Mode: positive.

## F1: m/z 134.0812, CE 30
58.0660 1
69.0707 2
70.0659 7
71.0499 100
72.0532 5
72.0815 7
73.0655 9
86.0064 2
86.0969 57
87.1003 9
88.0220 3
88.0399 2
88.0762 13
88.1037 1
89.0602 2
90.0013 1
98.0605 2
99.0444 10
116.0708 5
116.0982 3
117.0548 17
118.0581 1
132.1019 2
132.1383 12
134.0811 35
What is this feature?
C5H12NO3+; most likely C5H11NO3 as [M+H]+. No structure assigned. RT = 602 s.
Fragment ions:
- 70.0659: C4H8N+ (CH2O2 + H2O lost)
- 71.0499: C4H7O+ (CH5NO2 lost)
- 72.0815: C4H10N+ (CH2O3 lost)
- 73.0655: C4H9O+ (CH3NO2 lost)
- 88.0762: C4H10NO+ (CH2O2 lost)
- 99.0444: C5H7O2+ (H2O + NH3 lost)
- 116.0708: C5H10NO2+ (H2O lost)
- 117.0548: C5H9O3+ (NH3 lost)
- 134.0811: C5H12NO3+ precursor

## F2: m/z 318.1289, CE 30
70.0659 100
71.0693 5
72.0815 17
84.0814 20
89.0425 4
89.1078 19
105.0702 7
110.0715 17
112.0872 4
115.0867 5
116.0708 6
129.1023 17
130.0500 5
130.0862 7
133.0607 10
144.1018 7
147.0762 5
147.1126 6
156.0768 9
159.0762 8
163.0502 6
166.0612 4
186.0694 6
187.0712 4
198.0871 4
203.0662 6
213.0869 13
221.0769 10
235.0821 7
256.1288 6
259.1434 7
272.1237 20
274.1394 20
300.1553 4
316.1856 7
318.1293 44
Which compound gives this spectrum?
Best formula C12H19N3O7 as [M+H]+; not identified further. RT = 603 s.
Fragment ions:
- 70.0659: C4H8N+
- 72.0815: C4H10N+
- 84.0814: C5H10N+
- 89.1078: C4H13N2+
- 105.0702: C8H9+
- 110.0715: C5H8N3+
- 115.0867: C5H11N2O+
- 116.0708: C5H10NO2+
- 129.1023: C6H13N2O+
- 130.0500: C5H8NO3+
- 130.0862: C6H12NO2+
- 133.0607: C4H9N2O3+
- 144.1018: C7H14NO2+
- 147.0762: C5H11N2O3+
- 147.1126: C6H15N2O2+
- 156.0768: C6H10N3O2+
- 159.0762: C6H11N2O3+
- 163.0502: C8H7N2O2+
- 166.0612: C7H8N3O2+
- 187.0712: C7H11N2O4+
- 203.0662: C7H11N2O5+
- 213.0869: C9H13N2O4+
- 221.0769: C7H13N2O6+ (C5H7NO lost)
- 235.0821: C9H15O7+ (C3H5N3 lost)
- 256.1288: C11H18N3O4+ (CH2O3 lost)
- 272.1237: C11H18N3O5+ (CH2O2 lost)
- 274.1394: C11H20N3O5+ (CO2 lost)
- 318.1293: C12H20N3O7+ precursor

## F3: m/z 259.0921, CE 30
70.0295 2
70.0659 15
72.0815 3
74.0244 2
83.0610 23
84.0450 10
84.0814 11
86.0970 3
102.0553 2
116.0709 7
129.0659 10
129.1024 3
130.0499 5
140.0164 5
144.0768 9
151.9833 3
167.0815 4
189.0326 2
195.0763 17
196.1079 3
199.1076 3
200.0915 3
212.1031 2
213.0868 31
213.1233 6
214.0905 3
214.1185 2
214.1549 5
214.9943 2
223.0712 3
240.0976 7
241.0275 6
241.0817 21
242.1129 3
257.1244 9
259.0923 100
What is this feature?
Tentative composition C10H15N2O6+. Class: Carboxylic acids and derivatives. RT = 604 s.
Fragment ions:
- 70.0295: C3H4NO+
- 70.0659: C4H8N+
- 72.0815: C4H10N+
- 74.0244: C2H4NO2+
- 83.0610: C4H7N2+
- 84.0450: C4H6NO+
- 84.0814: C5H10N+
- 86.0970: C5H12N+
- 102.0553: C4H8NO2+
- 116.0709: C5H10NO2+
- 129.0659: C5H9N2O2+
- 129.1024: C6H13N2O+
- 130.0499: C5H8NO3+
- 167.0815: C8H11N2O2+ (C2H4O4 lost)
- 195.0763: C9H11N2O3+ (CH2O2 + H2O lost)
- 200.0915: C9H14NO4+ (CHNO2 lost)
- 213.0868: C9H13N2O4+ (CH2O2 lost)
- 223.0712: C10H11N2O4+ (2 H2O lost)
- 241.0817: C10H13N2O5+ (H2O lost)
- 259.0923: C10H15N2O6+ precursor
Ranked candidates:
- O=C(O)CCC1N=C(O)C(CCC(=O)O)N=C1O as [M+H]+: 0.14
- .gamma.-Glutamyl-L-glutamic Acid, NC(CCC(=O)NC(CCC(=O)O)C(=O)O)C(=O)O as [M+H-H2O]+: 0.04
- none of these: 0.82

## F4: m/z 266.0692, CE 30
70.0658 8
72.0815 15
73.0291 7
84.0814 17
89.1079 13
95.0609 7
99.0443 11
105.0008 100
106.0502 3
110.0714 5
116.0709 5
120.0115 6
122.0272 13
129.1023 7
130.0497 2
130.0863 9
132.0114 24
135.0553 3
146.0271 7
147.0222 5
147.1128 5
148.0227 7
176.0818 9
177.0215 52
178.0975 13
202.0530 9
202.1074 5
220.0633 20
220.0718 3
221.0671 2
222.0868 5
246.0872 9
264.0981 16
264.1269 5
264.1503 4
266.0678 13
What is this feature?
C9H16NO6S+; most likely C9H15NO6S as [M+H]+. No structure assigned. Class: Carboxylic acids and derivatives. RT = 604 s.
Fragment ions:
- 70.0658: C4H8N+
- 72.0815: C4H10N+
- 73.0291: C3H5O2+
- 84.0814: C5H10N+
- 99.0443: C5H7O2+
- 105.0008: C3H5O2S+
- 116.0709: C5H10NO2+
- 120.0115: C3H6NO2S+
- 122.0272: C3H8NO2S+
- 130.0863: C6H12NO2+
- 132.0114: C4H6NO2S+
- 146.0271: C5H8NO2S+
- 148.0227: C8H6NS+
- 177.0215: C6H9O4S+ (C3H7NO2 lost)
- 202.0530: C8H12NO3S+ (CH2O2 + H2O lost)
- 202.1074: C9H16NO4+ (O2S lost)
- 220.0633: C8H14NO4S+ (CH2O2 lost)
- 266.0678: C9H16NO6S+ precursor
Ranked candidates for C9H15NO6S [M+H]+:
- O=C(O)CCCC(NC(CS)C(=O)O)C(=O)O: 0.08
- CC(NC(CSCCC(=O)O)C(=O)O)C(=O)O (in silico): 0.03
- none of these: 0.89

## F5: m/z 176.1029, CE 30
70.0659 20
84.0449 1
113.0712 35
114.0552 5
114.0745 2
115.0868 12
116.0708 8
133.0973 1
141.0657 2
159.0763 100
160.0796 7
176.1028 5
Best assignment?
Neutral formula C6H13N3O3 ([M+H]+); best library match Citrulline, SMILES NC(=O)NCCCC(N)C(=O)O. No standard was run, so an isomer is possible. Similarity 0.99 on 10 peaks. RT = 605 s.
Fragment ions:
- 70.0659: C4H8N+
- 113.0712: C5H9N2O+ (CH5NO2 lost)
- 114.0552: C5H8NO2+ (CH6N2O lost)
- 115.0868: C5H11N2O+ (CH3NO2 lost)
- 116.0708: C5H10NO2+ from *CCCC(N)C(=O)O
- 133.0973: C5H13N2O2+ (HNCO lost)
- 141.0657: C6H9N2O2+ (H2O + NH3 lost)
- 159.0763: C6H11N2O3+ (NH3 lost)
- 176.1028: C6H14N3O3+ precursor

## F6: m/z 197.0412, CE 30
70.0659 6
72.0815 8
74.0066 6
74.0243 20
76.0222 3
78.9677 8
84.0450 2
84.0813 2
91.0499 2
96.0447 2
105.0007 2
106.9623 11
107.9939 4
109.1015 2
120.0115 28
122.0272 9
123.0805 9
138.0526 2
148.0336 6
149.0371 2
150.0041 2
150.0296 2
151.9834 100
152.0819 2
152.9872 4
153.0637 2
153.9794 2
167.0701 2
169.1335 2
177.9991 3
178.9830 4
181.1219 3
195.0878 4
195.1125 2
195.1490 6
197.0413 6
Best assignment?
C5H13N2O2S2+; most likely C5H12N2O2S2 as [M+H]+. No structure assigned. Class: Carboxylic acids and derivatives. RT = 608 s.
Fragment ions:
- 70.0659: C4H8N+
- 72.0815: C4H10N+
- 74.0066: C2H4NS+
- 74.0243: C2H4NO2+
- 78.9677: CH3S2+
- 106.9623: C2H3OS2+ (C3H10N2O lost)
- 107.9939: C2H6NS2+ (C3H7NO2 lost)
- 120.0115: C3H6NO2S+ (C2H7NS lost)
- 122.0272: C3H8NO2S+ (C2H5NS lost)
- 151.9834: C3H6NO2S2+ (C2H7N lost)
- 197.0413: C5H13N2O2S2+ precursor
Ranked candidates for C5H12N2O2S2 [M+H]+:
- 2-amino-3-(2-aminoethyldisulfanyl)propanoic acid, NCCSSCC(N)C(=O)O: 0.49
- none of these: 0.51

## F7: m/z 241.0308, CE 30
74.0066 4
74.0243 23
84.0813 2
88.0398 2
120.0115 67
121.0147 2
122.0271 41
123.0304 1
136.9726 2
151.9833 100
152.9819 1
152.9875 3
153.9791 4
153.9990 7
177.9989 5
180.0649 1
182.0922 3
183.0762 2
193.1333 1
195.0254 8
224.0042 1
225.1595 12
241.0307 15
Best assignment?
Neutral formula C6H12N2O4S2 ([M+H]+); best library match Cystine, SMILES NC(CSSCC(N)C(=O)O)C(=O)O. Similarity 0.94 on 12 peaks. RT = 612 s.
Fragment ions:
- 74.0066: C2H4NS+
- 74.0243: C2H4NO2+
- 88.0398: C3H6NO2+
- 120.0115: C3H6NO2S+
- 122.0271: C3H8NO2S+
- 136.9726: C3H5O2S2+
- 151.9833: C3H6NO2S2+ (C3H7NO2 lost)
- 153.9990: C3H8NO2S2+ (C3H5NO2 lost)
- 177.9989: C5H8NO2S2+ (CH5NO2 lost)
- 195.0254: C5H11N2O2S2+ (CH2O2 lost)
- 241.0307: C6H13N2O4S2+ precursor

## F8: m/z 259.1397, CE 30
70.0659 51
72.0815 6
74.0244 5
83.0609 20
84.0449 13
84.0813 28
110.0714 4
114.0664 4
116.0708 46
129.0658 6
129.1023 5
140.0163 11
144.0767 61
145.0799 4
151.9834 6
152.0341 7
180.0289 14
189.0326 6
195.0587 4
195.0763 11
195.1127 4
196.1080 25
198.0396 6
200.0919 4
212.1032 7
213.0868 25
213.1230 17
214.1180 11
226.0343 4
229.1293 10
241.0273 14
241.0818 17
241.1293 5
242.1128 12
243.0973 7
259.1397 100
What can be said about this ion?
C10H19N4O4+; most likely C10H18N4O4 as [M+H]+. No structure assigned. Class: Carboxylic acids and derivatives. RT = 613 s.
Fragment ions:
- 70.0659: C4H8N+
- 72.0815: C4H10N+
- 74.0244: C2H4NO2+
- 83.0609: C4H7N2+
- 84.0449: C4H6NO+
- 84.0813: C5H10N+
- 110.0714: C5H8N3+
- 114.0664: C4H8N3O+
- 116.0708: C5H10NO2+
- 129.0658: C5H9N2O2+
- 129.1023: C6H13N2O+
- 144.0767: C5H10N3O2+
- 152.0341: C7H6NO3+
- 195.0763: C9H11N2O3+ (CH8N2O lost)
- 196.1080: C9H14N3O2+ (CH5NO2 lost)
- 200.0919: C9H14NO4+ (CH5N3 lost)
- 212.1032: C9H14N3O3+ (CH5NO lost)
- 213.0868: C9H13N2O4+ (CH6N2 lost)
- 214.1180: C9H16N3O3+ (CH3NO lost)
- 229.1293: C9H17N4O3+ (CH2O lost)
- 241.1293: C10H17N4O3+ (H2O lost)
- 242.1128: C10H16N3O4+ (NH3 lost)
- 259.1397: C10H19N4O4+ precursor
Ranked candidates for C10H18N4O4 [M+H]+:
- NC(CCCN=C1NC(=O)C(CCO)N1)C(=O)O: 0.19
- CC1(CO)NC(=NCCCC(N)C(=O)O)NC1=O: 0.07
- none of these: 0.74

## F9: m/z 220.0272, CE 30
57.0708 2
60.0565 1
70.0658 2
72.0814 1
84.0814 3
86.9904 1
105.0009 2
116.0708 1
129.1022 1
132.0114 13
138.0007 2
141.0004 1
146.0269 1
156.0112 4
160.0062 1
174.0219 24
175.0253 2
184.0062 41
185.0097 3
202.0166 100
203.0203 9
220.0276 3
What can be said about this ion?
C7H10NO5S+; most likely C7H9NO5S as [M+H]+. No structure assigned. Class: Carboxylic acids and derivatives. RT = 616 s.
Fragment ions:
- 132.0114: C4H6NO2S+ (C3H4O3 lost)
- 174.0219: C6H8NO3S+ (CH2O2 lost)
- 184.0062: C7H6NO3S+ (2 H2O lost)
- 202.0166: C7H8NO4S+ (H2O lost)
- 220.0276: C7H10NO5S+ precursor
Ranked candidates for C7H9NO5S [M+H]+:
- O=C(O)CC1SCC(C(=O)O)NC1=O (in silico): 0.09
- O=C(O)C=CC(=O)NC(CS)C(=O)O (in silico): 0.04
- none of these: 0.87

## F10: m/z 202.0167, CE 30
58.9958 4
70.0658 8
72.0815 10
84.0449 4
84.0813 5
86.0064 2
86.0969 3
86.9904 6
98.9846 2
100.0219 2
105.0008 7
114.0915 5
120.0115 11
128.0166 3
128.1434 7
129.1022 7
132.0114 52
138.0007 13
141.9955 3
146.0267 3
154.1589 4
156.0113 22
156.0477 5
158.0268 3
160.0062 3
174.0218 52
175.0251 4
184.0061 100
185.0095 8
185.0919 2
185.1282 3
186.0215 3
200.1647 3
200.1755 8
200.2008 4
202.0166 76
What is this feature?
Tentative composition C7H8NO4S+. May be an in-source fragment of F9. RT = 616 s.
Fragment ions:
- 70.0658: C4H8N+
- 86.9904: C3H3OS+
- 105.0008: C3H5O2S+ (C4H3NO2 lost)
- 120.0115: C3H6NO2S+ (C4H2O2 lost)
- 132.0114: C4H6NO2S+ (C3H2O2 lost)
- 138.0007: C6H4NOS+ (CH2O2 + H2O lost)
- 156.0113: C6H6NO2S+ (CH2O2 lost)
- 174.0218: C6H8NO3S+ (CO lost)
- 184.0061: C7H6NO3S+ (H2O lost)
- 202.0166: C7H8NO4S+ precursor

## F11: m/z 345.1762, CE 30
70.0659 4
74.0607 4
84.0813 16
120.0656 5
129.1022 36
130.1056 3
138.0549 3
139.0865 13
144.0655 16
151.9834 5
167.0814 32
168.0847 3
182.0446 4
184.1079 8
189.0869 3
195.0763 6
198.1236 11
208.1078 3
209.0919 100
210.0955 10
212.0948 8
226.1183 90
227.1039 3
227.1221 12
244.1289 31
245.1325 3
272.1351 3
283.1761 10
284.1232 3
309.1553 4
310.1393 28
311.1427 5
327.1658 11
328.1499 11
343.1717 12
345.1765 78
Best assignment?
The ion is C14H25N4O6+. RT = 618 s.
Fragment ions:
- 70.0659: C4H8N+
- 74.0607: C3H8NO+
- 84.0813: C5H10N+
- 120.0656: C4H10NO3+
- 129.1022: C6H13N2O+
- 139.0865: C7H11N2O+
- 144.0655: C6H10NO3+
- 167.0814: C8H11N2O2+
- 182.0446: C8H8NO4+
- 184.1079: C8H14N3O2+
- 195.0763: C9H11N2O3+
- 198.1236: C9H16N3O2+
- 209.0919: C10H13N2O3+
- 226.1183: C10H16N3O3+
- 244.1289: C10H18N3O4+
- 283.1761: C13H23N4O3+ (CH2O3 lost)
- 309.1553: C14H21N4O4+ (2 H2O lost)
- 310.1393: C14H20N3O5+ (H2O + NH3 lost)
- 327.1658: C14H23N4O5+ (H2O lost)
- 328.1499: C14H22N3O6+ (NH3 lost)

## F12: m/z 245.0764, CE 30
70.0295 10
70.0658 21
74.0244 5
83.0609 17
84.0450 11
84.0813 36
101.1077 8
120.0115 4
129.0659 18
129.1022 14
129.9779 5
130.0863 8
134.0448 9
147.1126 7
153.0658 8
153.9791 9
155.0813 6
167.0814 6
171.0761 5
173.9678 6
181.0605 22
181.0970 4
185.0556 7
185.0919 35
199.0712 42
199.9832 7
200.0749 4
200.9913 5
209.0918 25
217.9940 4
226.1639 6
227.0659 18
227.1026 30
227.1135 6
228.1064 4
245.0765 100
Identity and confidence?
Tentative composition C9H13N2O6+. RT = 618 s.
Fragment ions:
- 70.0295: C3H4NO+
- 70.0658: C4H8N+
- 74.0244: C2H4NO2+
- 83.0609: C4H7N2+
- 84.0450: C4H6NO+
- 84.0813: C5H10N+
- 129.0659: C5H9N2O2+
- 129.1022: C6H13N2O+
- 129.9779: C3NO5+
- 130.0863: C6H12NO2+
- 134.0448: C4H8NO4+
- 153.0658: C7H9N2O2+ (C2H4O4 lost)
- 155.0813: C7H11N2O2+ (C2H2O4 lost)
- 167.0814: C8H11N2O2+ (CH2O4 lost)
- 171.0761: C7H11N2O3+ (C2H2O3 lost)
- 181.0605: C8H9N2O3+ (CH2O2 + H2O lost)
- 185.0556: C7H9N2O4+ (C2H4O2 lost)
- 199.0712: C8H11N2O4+ (CH2O2 lost)
- 227.0659: C9H11N2O5+ (H2O lost)
- 245.0765: C9H13N2O6+ precursor

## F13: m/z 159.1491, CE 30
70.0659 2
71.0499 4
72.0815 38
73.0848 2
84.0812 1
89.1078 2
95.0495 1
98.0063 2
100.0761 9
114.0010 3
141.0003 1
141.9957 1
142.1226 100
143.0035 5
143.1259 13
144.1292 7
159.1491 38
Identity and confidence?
C8H19N2O+; most likely C8H18N2O as [M+H]+. No structure assigned. Class: Carboximidic acids and derivatives. RT = 620 s.
Fragment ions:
- 71.0499: C4H7O+ (C4H12N2 lost)
- 72.0815: C4H10N+ (C4H9NO lost)
- 100.0761: C5H10NO+ (C3H9N lost)
- 142.1226: C8H16NO+ (NH3 lost)
- 159.1491: C8H19N2O+ precursor
Ranked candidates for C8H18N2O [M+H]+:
- CCC=C(O)NCCCCN (in silico): 0.12
- none of these: 0.88

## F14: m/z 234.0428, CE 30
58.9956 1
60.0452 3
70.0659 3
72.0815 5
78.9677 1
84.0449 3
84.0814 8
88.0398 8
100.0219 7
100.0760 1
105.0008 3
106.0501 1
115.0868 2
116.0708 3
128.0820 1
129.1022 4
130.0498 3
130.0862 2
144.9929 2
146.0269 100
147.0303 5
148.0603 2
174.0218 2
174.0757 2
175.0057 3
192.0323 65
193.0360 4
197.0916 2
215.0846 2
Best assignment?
C8H12NO5S+; most likely C8H11NO5S as [M+H]+. No structure assigned. Class: Carboxylic acids and derivatives. RT = 621 s.
Fragment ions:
- 72.0815: C4H10N+
- 84.0814: C5H10N+
- 88.0398: C3H6NO2+
- 100.0219: C4H6NS+
- 146.0269: C5H8NO2S+ (C3H4O3 lost)
- 192.0323: C6H10NO4S+ (C2H2O lost)
Ranked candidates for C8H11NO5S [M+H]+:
- 3-acetyl-2-methyl-1,3-thiazolidine-2,4-dicarboxylic acid, CC(=O)N1C(C(=O)O)CSC1(C)C(=O)O: 0.20
- 2-acetamido-3-[(E)-2-carboxyethenyl]sulfanylpropanoic acid, CC(=O)NC(CSC=CC(=O)O)C(=O)O: 0.03
- none of these: 0.77

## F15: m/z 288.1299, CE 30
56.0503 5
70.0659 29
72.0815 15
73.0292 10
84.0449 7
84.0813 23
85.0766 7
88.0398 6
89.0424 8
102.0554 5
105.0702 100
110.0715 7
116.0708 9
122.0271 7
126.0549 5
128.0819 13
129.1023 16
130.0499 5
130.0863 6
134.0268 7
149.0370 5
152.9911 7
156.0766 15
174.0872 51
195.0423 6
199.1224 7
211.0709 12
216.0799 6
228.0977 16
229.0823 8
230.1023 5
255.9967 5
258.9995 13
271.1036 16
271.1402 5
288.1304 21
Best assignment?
Best formula C10H17N5O5 as [M+H]+; not identified further. RT = 621 s.
Fragment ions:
- 56.0503: C3H6N+
- 70.0659: C4H8N+
- 72.0815: C4H10N+
- 73.0292: C3H5O2+
- 84.0449: C4H6NO+
- 84.0813: C5H10N+
- 85.0766: C4H9N2+
- 88.0398: C3H6NO2+
- 102.0554: C4H8NO2+
- 110.0715: C5H8N3+
- 116.0708: C5H10NO2+
- 126.0549: C6H8NO2+
- 128.0819: C5H10N3O+
- 129.1023: C6H13N2O+
- 130.0499: C5H8NO3+
- 130.0863: C6H12NO2+
- 156.0766: C6H10N3O2+
- 174.0872: C6H12N3O3+
- 211.0709: C9H11N2O4+ (CH7N3O lost)
- 228.0977: C9H14N3O4+ (CH4N2O lost)
- 229.0823: C9H13N2O5+ (CH5N3 lost)
- 271.1036: C10H15N4O5+ (NH3 lost)
- 288.1304: C10H18N5O5+ precursor

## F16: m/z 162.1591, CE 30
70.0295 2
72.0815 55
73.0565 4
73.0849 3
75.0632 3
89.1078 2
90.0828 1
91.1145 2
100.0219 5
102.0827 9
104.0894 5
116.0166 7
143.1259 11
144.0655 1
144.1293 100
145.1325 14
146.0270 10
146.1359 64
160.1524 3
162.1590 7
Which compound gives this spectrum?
Unknown. RT = 621 s

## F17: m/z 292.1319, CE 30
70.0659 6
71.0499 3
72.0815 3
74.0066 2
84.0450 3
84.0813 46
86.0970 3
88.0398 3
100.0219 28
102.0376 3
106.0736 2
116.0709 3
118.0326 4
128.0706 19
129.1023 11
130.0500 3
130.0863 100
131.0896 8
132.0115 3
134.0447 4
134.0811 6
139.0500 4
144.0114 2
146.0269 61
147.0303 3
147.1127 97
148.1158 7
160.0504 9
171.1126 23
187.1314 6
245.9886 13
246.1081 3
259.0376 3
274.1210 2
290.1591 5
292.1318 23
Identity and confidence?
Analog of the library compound (NC(CCCCNC(=O)CCC(N)C(=O)O)C(=O)O); mass difference +15.9772, +S -O. That gives C11H21N3O4S ([M+H]+). The formula is firmer than the structure. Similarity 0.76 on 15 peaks. RT = 622 s.
Fragment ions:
- 70.0659: C4H8N+
- 72.0815: C4H10N+
- 84.0450: C4H6NO+
- 84.0813: C5H10N+
- 100.0219: C4H6NS+
- 118.0326: C4H8NOS+
- 129.1023: C6H13N2O+
- 130.0500: C5H8NO3+
- 130.0863: C6H12NO2+
- 139.0500: C6H7N2O2+
- 146.0269: C5H8NO2S+
- 147.1127: C6H15N2O2+
- 292.1318: C11H22N3O4S+ precursor

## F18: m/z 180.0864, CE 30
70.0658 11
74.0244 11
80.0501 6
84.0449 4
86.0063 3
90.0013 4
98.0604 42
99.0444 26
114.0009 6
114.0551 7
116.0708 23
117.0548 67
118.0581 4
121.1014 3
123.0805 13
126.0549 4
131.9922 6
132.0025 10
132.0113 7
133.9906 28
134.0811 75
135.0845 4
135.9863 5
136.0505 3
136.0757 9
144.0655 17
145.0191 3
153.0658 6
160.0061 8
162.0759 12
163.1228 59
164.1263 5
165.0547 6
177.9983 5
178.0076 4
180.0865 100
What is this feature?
C6H14NO5+; most likely C6H13NO5 as [M+H]+. No structure assigned. Class: Carboxylic acids and derivatives. RT = 624 s.
Fragment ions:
- 70.0658: C4H8N+
- 74.0244: C2H4NO2+
- 80.0501: C5H6N+
- 84.0449: C4H6NO+ (C2H8O4 lost)
- 98.0604: C5H8NO+ (CH6O4 lost)
- 99.0444: C5H7O2+ (CH7NO3 lost)
- 114.0551: C5H8NO2+ (CH6O3 lost)
- 116.0708: C5H10NO2+ (CH2O2 + H2O lost)
- 117.0548: C5H9O3+ (CH5NO2 lost)
- 126.0549: C6H8NO2+ (3 H2O lost)
- 134.0811: C5H12NO3+ (CH2O2 lost)
- 144.0655: C6H10NO3+ (2 H2O lost)
- 162.0759: C6H12NO4+ (H2O lost)
- 180.0865: C6H14NO5+ precursor

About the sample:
Organism: Mus musculus gut microbiota
Instrument: Thermo Q Exactive Orbitrap
Method: HILIC positive mode
Dose: 4 g/L
Material: culture medium of fecal microbiota
Treatment: 13C-cellulose
Time: 24 h
Run details: matrix: Media
Dataset: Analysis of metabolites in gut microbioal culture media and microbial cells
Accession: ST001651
